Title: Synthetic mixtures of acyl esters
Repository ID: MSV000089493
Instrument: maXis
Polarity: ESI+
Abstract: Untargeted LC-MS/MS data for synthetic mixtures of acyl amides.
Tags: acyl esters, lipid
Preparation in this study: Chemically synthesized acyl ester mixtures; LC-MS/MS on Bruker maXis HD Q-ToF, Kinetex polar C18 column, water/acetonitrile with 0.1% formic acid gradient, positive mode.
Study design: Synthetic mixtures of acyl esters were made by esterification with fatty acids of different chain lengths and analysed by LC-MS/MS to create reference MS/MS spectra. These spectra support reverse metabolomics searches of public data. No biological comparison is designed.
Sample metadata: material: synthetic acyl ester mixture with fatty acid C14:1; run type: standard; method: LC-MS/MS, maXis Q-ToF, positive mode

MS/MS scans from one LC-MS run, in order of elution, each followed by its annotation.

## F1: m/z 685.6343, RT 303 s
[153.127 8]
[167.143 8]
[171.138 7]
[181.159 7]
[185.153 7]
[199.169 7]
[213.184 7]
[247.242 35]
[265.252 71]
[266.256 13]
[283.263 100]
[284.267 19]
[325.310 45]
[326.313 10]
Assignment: The ion is C42H85O6+. Likely class: Fatty Acyls. Confidence 0.91.
Peak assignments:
- 153.127 C10H17O+
- 167.143 C11H19O+
- 171.138 C10H19O2+
- 181.159 C12H21O+
- 185.153 C11H21O2+
- 199.169 C12H23O2+
- 213.184 C13H25O2+
- 247.242 C18H31+
- 265.252 C18H33O+
- 283.263 C18H35O2+
- 325.310 C21H41O2+

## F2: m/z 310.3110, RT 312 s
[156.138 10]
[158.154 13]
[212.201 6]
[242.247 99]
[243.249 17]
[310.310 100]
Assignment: The ion is C20H40NO+. Confidence 0.99.
Peak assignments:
- 156.138 C9H18NO+ (C11H22 lost)
- 158.154 C9H20NO+ (C11H20 lost)
- 212.201 C13H26NO+ (C7H14 lost)
- 242.247 C15H32NO+ (C5H8 lost)
- 310.310 precursor

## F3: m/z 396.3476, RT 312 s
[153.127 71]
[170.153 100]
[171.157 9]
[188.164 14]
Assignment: The ion is C24H46NO3+. Confidence 0.98.
Peak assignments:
- 153.127 C10H17O+
- 170.153 C10H20NO+
- 188.164 C10H22NO2+

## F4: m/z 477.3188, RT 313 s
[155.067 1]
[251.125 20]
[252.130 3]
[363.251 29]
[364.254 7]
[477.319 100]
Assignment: C26H46NaO6+; most likely C26H46O6 as [M+Na]+. No structure assigned. Confidence 0.93.
Peak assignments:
- 155.067 C6H12NaO3+
- 251.125 C12H20NaO4+
- 363.251 C22H35O4+ (C4H11NaO2 lost)
- 477.319 precursor

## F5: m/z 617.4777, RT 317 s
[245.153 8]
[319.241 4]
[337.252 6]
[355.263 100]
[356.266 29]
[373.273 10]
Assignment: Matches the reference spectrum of *OC1CCC2(C)C(C1)CC(O)C1C2CC(O)C2(C)C(C(C)CCC(=O)O)CCC12 with * = one 14:1 acyl chain: C38H64O6, ion [M+H]+. Double-bond position and branching are not determined.
Peak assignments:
- 245.153 C16H21O2+
- 319.241 C24H31+
- 337.252 C24H33O+
- 355.263 C24H35O2+
- 373.273 C24H37O3+

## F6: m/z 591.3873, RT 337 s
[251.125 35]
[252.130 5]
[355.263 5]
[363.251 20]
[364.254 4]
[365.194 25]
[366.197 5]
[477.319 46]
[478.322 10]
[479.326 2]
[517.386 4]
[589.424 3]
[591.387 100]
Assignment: C32H56NaO8+; most likely C32H56O8 as [M+Na]+. No structure assigned. Confidence 0.98.
Peak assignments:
- 251.125 C12H20NaO4+
- 363.251 C20H36NaO4+
- 365.194 C20H29O6+
- 477.319 C28H45O6+ (C4H11NaO2 lost)
- 517.386 C30H54NaO5+ (C2H2O3 lost)
- 591.387 precursor

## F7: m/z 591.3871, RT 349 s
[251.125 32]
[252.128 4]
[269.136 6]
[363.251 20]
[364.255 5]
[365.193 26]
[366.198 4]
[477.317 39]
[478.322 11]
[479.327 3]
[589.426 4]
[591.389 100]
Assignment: C32H56NaO8+; most likely C32H56O8 as [M+Na]+. No structure assigned. Confidence 0.98.
Peak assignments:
- 251.125 C12H20NaO4+
- 269.136 C12H22NaO5+
- 363.251 C22H35O4+
- 365.193 C18H30NaO6+
- 477.317 C26H46NaO6+ (C6H10O2 lost)
- 591.389 precursor

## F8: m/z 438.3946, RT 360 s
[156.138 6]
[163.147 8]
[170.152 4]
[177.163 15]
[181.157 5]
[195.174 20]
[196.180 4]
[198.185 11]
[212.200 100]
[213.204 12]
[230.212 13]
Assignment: The ion is C27H52NO3+. Confidence 0.91.
Peak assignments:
- 156.138 C9H18NO+
- 163.147 C12H19+
- 177.163 C13H21+
- 181.157 C12H21O+
- 195.174 C13H23O+
- 198.185 C12H24NO+
- 212.200 C13H26NO+
- 230.212 C13H28NO2+

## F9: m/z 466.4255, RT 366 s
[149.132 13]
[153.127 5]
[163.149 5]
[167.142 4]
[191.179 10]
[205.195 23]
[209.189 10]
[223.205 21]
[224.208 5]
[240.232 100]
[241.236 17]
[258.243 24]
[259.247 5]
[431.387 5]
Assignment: The ion is C29H56NO3+. Confidence 0.98.
Peak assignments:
- 149.132 C11H17+
- 153.127 C10H17O+
- 163.149 C12H19+
- 167.142 C11H19O+
- 191.179 C14H23+
- 205.195 C15H25+
- 209.189 C14H25O+
- 223.205 C15H27O+
- 240.232 C15H30NO+
- 258.243 C15H32NO2+
- 431.387 C29H51O2+ (H2O + NH3 lost)

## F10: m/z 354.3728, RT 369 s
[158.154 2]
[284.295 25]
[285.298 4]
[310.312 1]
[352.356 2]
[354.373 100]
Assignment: C23H48NO+; most likely C23H47NO as [M+H]+. No structure assigned. Confidence 0.96.
Peak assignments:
- 158.154 C9H20NO+ (C14H28 lost)
- 284.295 C18H38NO+ (C5H10 lost)
- 354.373 precursor

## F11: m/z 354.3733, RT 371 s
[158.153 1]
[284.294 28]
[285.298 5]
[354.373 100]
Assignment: C23H48NO+; most likely C23H47NO as [M+H]+. No structure assigned. Confidence 0.97.
Peak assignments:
- 158.153 C9H20NO+ (C14H28 lost)
- 284.294 C18H38NO+ (C5H10 lost)
- 354.373 precursor

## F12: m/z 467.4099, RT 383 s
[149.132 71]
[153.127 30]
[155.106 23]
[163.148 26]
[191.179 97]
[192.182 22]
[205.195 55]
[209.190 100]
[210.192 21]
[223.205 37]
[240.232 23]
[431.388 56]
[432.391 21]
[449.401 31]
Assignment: C29H55O4+; most likely C29H54O4 as [M+H]+. No structure assigned. Likely class: Fatty Acyls. Confidence 0.99.
Peak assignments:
- 149.132 C11H17+
- 153.127 C10H17O+
- 155.106 C9H15O2+
- 163.148 C12H19+
- 191.179 C14H23+
- 205.195 C15H25+
- 209.190 C14H25O+
- 223.205 C15H27O+
- 431.388 C29H51O2+ (2 H2O lost)
Candidates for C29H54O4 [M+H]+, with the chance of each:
- 15-hydroxy pentadecanoic acid-C14:1, CCCCC=CCCCCCCCC(=O)OCCCCCCCCCCCCCCC(=O)O 21%
- CCCCC=CCCCCCCCCC(=O)OCCCCCCCCCCCCCC(=O)O (in silico) 4%
- other 75%
